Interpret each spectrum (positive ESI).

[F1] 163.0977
MAJOR, >50%: [54.0341 [C3H4N+ (C5H7N3 lost)], 81.0446 [C4H5N2+ (C4H6N2 lost)], 82.0524, 122.0712 [C6H8N3+ (C2H3N lost)]]
MODERATE, 15-50%: [123.0790 [C6H9N3+•], 136.0868 [C7H10N3+ (HCN lost)], 163.0975 [C8H11N4+ precursor]]
MINOR, <15%: [95.0603 [C5H7N2+ (C3H4N2 lost)], 98.0712, 140.0816, 146.0710]
ID: Ion formula C8H11N4+; adduct and structure open. Retention time: 62 s.

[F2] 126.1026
MAJOR, >50%: [126.1024 [C6H12N3+ precursor]]
MODERATE, 15-50%: [59.0606 [C2H7N2+ (C4H5N lost)], 68.0495 [C4H6N+ (C2H6N2 lost)], 85.0759 [C4H9N2+ (C2H3N lost)], 109.0760 [C6H9N2+ (NH3 lost)]]
MINOR, <15%: [56.0496 [C3H6N+ (C3H6N2 lost)], 58.0653 [C3H8N+ (C3H4N2 lost)], 70.0651 [C4H8N+ (C2H4N2 lost)], 81.0446 [C4H5N2+ (C2H7N lost)], 82.0649 [C5H8N+ (CH4N2 lost)], 83.0603 [C4H7N2+ (C2H5N lost)], 84.0554 [C3H6N3+ (C3H6 lost)], 84.0807 [C5H10N+ (CH2N2 lost)], 86.0838, 97.0760 [C5H9N2+ (CH3N lost)], 99.0916 [C5H11N2+ (HCN lost)], 102.9564, 109.0393]
ID: Ion formula C6H12N3+; adduct and structure open. Retention time: 62 s.

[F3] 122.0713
MAJOR, >50%: [82.0525, 122.0713 [C6H8N3+ precursor]]
MODERATE, 15-50%: [81.0446 [C4H5N2+ (C2H3N lost)]]
MINOR, <15%: [54.0341 [C3H4N+ (C3H4N2 lost)], 56.0496 [C3H6N+ (C3H2N2 lost)], 68.0496 [C4H6N+ (C2H2N2 lost)], 95.0603 [C5H7N2+ (HCN lost)], 104.0707, 105.0448, 107.0729]
ID: Ion formula C6H8N3+; adduct and structure open. Retention time: 62 s.

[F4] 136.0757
MAJOR, >50%: [91.0541 [C7H7+ (CH3NO lost)], 136.0755 [C8H10NO+ precursor]]
MODERATE, 15-50%: [119.0490 [C8H7O+ (NH3 lost)]]
MINOR, <15%: [53.9392, 107.0492 [C7H7O+ (CH3N lost)], 109.0651, 118.0650 [C8H8N+ (H2O lost)], 126.9555]
ID: Ion formula C8H10NO+; adduct and structure open. May be an in-source fragment. Retention time: 64 s.

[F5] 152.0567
MAJOR, >50%: [152.0565 [C5H6N5O+ precursor]]
MODERATE, 15-50%: [135.0300 [C5H3N4O+ (NH3 lost)]]
MINOR, <15%: [55.0291, 88.0040, 97.0096, 109.0508 [C4H5N4+ (HNCO lost)], 110.0349 [C4H4N3O+ (CH2N2 lost)], 128.0453, 133.9741, 134.0461 [C5H4N5+ (H2O lost)]]
ID: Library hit: guanine; C5H5N5O; [M+H]+; c1(N)nc(O)c2[nH]cnc2n1. Class: Organoheterocyclic compounds / Imidazopyrimidines. Retention time: 65 s.

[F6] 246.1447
MAJOR, >50%: [72.0807 [C4H10N+ (C6H10N2O4 lost)], 83.0603 [C4H7N2+ (C6H13NO4 lost)], 84.0443 [C4H6NO+ (C6H14N2O3 lost)], 228.1339 [C10H18N3O3+ (H2O lost)], 229.1179 [C10H17N2O4+ (NH3 lost)]]
MODERATE, 15-50%: [118.0862 [C5H12NO2+ (C5H8N2O2 lost)], 182.1290 [C9H16N3O+ (CH2O2 + H2O lost)], 183.1126 [C9H15N2O2+ (CH5NO2 lost)]]
MINOR, <15%: [55.0545, 56.0496 [C3H6N+ (C7H14N2O4 lost)], 60.0445, 101.0709 [C4H9N2O+ (C6H11NO3 lost)], 138.0912 [C8H12NO+ (C2H8N2O3 lost)], 143.1176, 155.1180, 205.1185, 211.1079 [C10H15N2O3+ (H2O + NH3 lost)], 246.1458 [C10H20N3O4+ precursor]]
ID: Ion C10H20N3O4+, likely [M+H]+ of C10H19N3O4; structure open. Class: Carboxylic acids and derivatives. Retention time: 67 s.
Candidates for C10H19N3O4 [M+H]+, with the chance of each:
  45% Glutaminyl-Valine, CC(C)C(NC(=O)C(N)CCC(N)=O)C(=O)O
  55% not listed

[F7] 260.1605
MAJOR, >50%: [84.0807 [C5H10N+ (C6H12N2O4 lost)]]
MINOR, <15%: [56.0496, 86.0963 [C5H12N+ (C6H10N2O4 lost)], 101.1072, 129.1021 [C6H13N2O+ (C5H9NO3 lost)], 130.0499 [C5H8NO3+ (C6H14N2O lost)], 130.0862, 147.0763 [C5H11N2O3+ (C6H11NO lost)], 147.1127 [C6H15N2O2+ (C5H7NO2 lost)], 243.1700, 260.1615 [C11H22N3O4+ precursor]]
ID: Ion C11H22N3O4+, likely [M+H]+ of C11H21N3O4; structure open. Retention time: 68 s.

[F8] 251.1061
MAJOR, >50%: [74.0600 [C3H8NO+ (C6H11NO3S lost)]]
MODERATE, 15-50%: [56.0498 [C3H6N+ (C6H13NO4S lost)], 104.0527 [C4H10NS+ (C5H9NO4 lost)], 150.0582 [C5H12NO2S+ (C4H7NO2 lost)], 251.1049 [C9H19N2O4S+ precursor]]
MINOR, <15%: [55.9799, 74.9769, 84.0441 [C4H6NO+ (C5H13NO3S lost)], 133.0317 [C5H9O2S+ (C4H10N2O2 lost)], 143.0081, 157.0976 [C7H13N2O2+ (C2H6O2S lost)], 190.0525, 191.9425, 205.1001 [C8H17N2O2S+ (CH2O2 lost)], 219.7791, 233.0938]
ID: C9H18N2O4S, [M+H]+: Thr-Met or an isomer (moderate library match). CSCCC(NC(=O)C(N)C(C)O)C(=O)O. Compound class: Organic acids and derivatives > Carboxylic acids and derivatives. Retention time: 74 s.

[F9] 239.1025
MAJOR, >50%: [136.0757 [C8H10NO+ (C3H5NO3 lost)], 182.0808 [C9H12NO3+ (C2H3NO lost)]]
MODERATE, 15-50%: [119.0491 [C8H7O+ (C3H8N2O3 lost)], 123.0440 [C7H7O2+ (C4H8N2O2 lost)], 123.1167, 165.0547 [C9H9O3+ (C2H6N2O lost)], 193.0968 [C10H13N2O2+ (CH2O2 lost)]]
MINOR, <15%: [55.9347, 86.0960, 133.0607, 173.0557, 179.0556, 185.9009, 203.9113, 215.9114, 224.0910]
ID: C11H14N2O4, [M+H]+: Gly-Tyr or an isomer (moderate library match). N(C(=O)CN)C(Cc1ccc(O)cc1)C(=O)O. (Organic acids and derivatives / Carboxylic acids and derivatives). Retention time: 74 s.

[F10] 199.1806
MAJOR, >50%: [74.0963 [C4H12N+ (C7H11NO lost)]]
MODERATE, 15-50%: [55.9345, 100.0755 [C5H10NO+ (C6H13N lost)], 128.9506, 199.1808 [C11H23N2O+ precursor]]
MINOR, <15%: [55.0544 [C4H7+ (C7H16N2O lost)], 57.0701 [C4H9+ (C7H14N2O lost)], 69.0699 [C5H9+ (C6H14N2O lost)], 72.0444 [C3H6NO+ (C8H17N lost)], 83.0853 [C6H11+ (C5H12N2O lost)], 93.0698 [C7H9+ (C4H14N2O lost)], 95.0850 [C7H11+ (C4H12N2O lost)], 135.9454, 146.9610, 153.0183, 153.1016, 158.9608, 176.9721]
ID: Ion C11H23N2O+, likely [M+H]+ of C11H22N2O; structure open. Class: Organic carbonic acids and derivatives. Retention time: 76 s.
Candidates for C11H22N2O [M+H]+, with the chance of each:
  31% 3-cyclohexyl-1,1-diethylurea, CCN(CC)C(=O)NC1CCCCC1
  69% not listed

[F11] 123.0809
MAJOR, >50%: [123.0808 [C8H11O+ precursor]]
MODERATE, 15-50%: [67.0545 [C5H7+ (C3H4O lost)], 79.0545 [C6H7+ (C2H4O lost)], 95.0493 [C6H7O+ (C2H4 lost)]]
MINOR, <15%: [52.0569, 53.0389 [C4H5+ (C4H6O lost)], 55.0547 [C4H7+ (C4H4O lost)], 58.9097, 65.0391 [C5H5+ (C3H6O lost)], 77.0387 [C6H5+ (C2H6O lost)], 80.0046, 81.0336 [C5H5O+ (C3H6 lost)], 81.0698 [C6H9+ (C2H2O lost)], 95.0859 [C7H11+ (CO lost)], 96.0446, 105.0338, 105.0452, 116.8391]
ID: Ion C8H11O+, likely [M+H]+ of C8H10O; structure open. Retention time: 91 s.
Candidates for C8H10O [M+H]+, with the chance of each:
  33% 4-Ethylphenol, CCc1ccc(O)cc1
  5% 2-Ethylphenol, CCc1ccccc1O
  5% 3-Ethylphenol, CCc1cccc(O)c1
  57% not listed

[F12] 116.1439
MAJOR, >50%: [116.1437 [C7H18N+ precursor]]
MODERATE, 15-50%: [74.0965 [C4H12N+ (C3H6 lost)]]
MINOR, <15%: [55.0548 [C4H7+ (C3H11N lost)], 55.9348, 57.0703 [C4H9+ (C3H9N lost)], 70.0653, 71.0493, 72.0444, 72.0810 [C4H10N+ (C3H8 lost)], 74.0602, 74.9377, 88.0758, 98.0601, 99.0444]
ID: Ion C7H18N+, likely [M+H]+ of C7H17N; structure open. Class: Organonitrogen compounds. Retention time: 92 s.
Candidates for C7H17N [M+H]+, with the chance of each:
  9% N,N-diethylpropan-2-amine, CCN(CC)C(C)C
  8% N-methyl-N-propan-2-ylpropan-2-amine, CC(C)N(C)C(C)C
  6% CCCN(CC)CC
  4% methanidyl(dipropyl)azanium, [CH2-][NH+](CCC)CCC
  73% not listed

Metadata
Species: Mus musculus
Acquired on: Q Exactive
Project: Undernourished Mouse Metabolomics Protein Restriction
